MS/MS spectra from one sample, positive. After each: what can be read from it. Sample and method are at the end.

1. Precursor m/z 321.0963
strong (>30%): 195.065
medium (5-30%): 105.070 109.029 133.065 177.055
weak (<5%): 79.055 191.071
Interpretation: Composition C16H17O7+; not identified further. Estimated probability 0.99. Retention time: 255 s.
Annotated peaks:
- 105.070 C8H9+
- 109.029 C6H5O2+
- 133.065 C9H9O+
- 177.055 C10H9O3+
- 195.065 C10H11O4+
Ranked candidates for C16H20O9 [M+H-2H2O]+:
- Gentiopicroside, C=CC1C2=CCOC(=O)C2=COC1OC1OC(CO)C(O)C(O)C1O (0.30)
- other (0.70)

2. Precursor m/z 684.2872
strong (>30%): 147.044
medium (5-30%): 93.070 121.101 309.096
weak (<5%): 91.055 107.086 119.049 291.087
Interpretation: Likely formula C32H42O15 ([M+NH4]+, ion C32H46NO15+). Estimated probability 0.94. Retention time: 262 s.
Annotated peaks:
- 93.070 C7H9+
- 121.101 C9H13+
- 147.044 C9H7O2+
- 291.087 C15H15O6+
- 309.096 C15H17O7+

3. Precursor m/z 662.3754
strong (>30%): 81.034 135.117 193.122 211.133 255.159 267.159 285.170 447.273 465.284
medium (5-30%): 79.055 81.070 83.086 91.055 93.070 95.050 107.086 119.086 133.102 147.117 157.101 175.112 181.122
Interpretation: Likely formula C32H52O13 ([M+NH4]+, ion C32H56NO13+). Estimated probability 0.92. Retention time: 270 s.
Annotated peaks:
- 79.055 C6H7+
- 81.034 C5H5O+
- 81.070 C6H9+
- 83.086 C6H11+
- 91.055 C7H7+
- 93.070 C7H9+
- 95.050 C6H7O+
- 107.086 C8H11+
- 119.086 C9H11+
- 133.102 C10H13+
- 135.117 C10H15+
- 147.117 C11H15+
- 157.101 C12H13+
- 175.112 C12H15O+
- 181.122 C11H17O2+
- 193.122 C12H17O2+
- 211.133 C12H19O3+
- 255.159 C14H23O4+
- 267.159 C15H23O4+
- 285.170 C15H25O5+
- 465.284 C26H41O7+

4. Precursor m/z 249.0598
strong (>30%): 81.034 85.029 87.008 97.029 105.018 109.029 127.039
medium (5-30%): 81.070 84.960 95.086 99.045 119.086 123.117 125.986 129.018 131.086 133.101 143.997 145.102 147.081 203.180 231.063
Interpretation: Composition C9H13O8+; not identified further. Estimated probability 0.97. Retention time: 272 s.
Annotated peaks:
- 81.034 C5H5O+
- 81.070 C6H9+
- 85.029 C4H5O2+
- 87.008 C3H3O3+
- 97.029 C5H5O2+
- 99.045 C5H7O2+
- 105.018 C3H5O4+
- 109.029 C6H5O2+
- 127.039 C6H7O3+
- 129.018 C5H5O4+
Ranked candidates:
- O=C(O)CC(=O)OCC1OC(O)C(O)C(O)C1O as [M+H-H2O]+ (0.21)
- O=C1CC(=O)OC2C(O)C(O)OC(CO1)C2O as [M+H]+ (0.03)
- other (0.76)

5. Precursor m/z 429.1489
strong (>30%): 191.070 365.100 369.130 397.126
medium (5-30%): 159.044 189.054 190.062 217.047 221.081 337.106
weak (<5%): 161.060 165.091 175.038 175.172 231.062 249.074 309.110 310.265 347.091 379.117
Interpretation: Not annotated. Retention time: 299 s.

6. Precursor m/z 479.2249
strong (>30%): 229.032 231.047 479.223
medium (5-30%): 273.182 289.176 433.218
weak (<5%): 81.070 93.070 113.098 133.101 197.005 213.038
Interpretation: Likely formula C23H36O9 ([M+Na]+, ion C23H36NaO9+). Estimated probability 0.97. Retention time: 299 s.
Annotated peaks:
- 229.032 C7H10NaO7+
- 231.047 C7H12NaO7+
- 479.223 C23H36NaO9+ (precursor)

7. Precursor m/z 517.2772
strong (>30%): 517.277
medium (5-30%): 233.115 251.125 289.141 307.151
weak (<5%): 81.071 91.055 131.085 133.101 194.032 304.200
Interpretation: Likely formula C27H42O8 ([M+Na]+, ion C27H42NaO8+). Estimated probability 0.98. Retention time: 314 s.
Annotated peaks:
- 81.071 C6H9+
- 91.055 C7H7+
- 131.085 C10H11+
- 133.101 C10H13+
- 233.115 C12H18NaO3+
- 251.125 C12H20NaO4+
- 289.141 C15H22NaO4+
- 307.151 C15H24NaO5+
- 517.277 C27H42NaO8+ (precursor)

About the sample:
Organism: Stachytarpheta cayennensis
Acquired on: Q Exactive
Sample metadata: method: C18 reverse phase, positive mode, Q Exactive; latitude and longitude as deposited: 21.63 N, 158.04 W; extract: methanol-water (4:1); material: plant
Title: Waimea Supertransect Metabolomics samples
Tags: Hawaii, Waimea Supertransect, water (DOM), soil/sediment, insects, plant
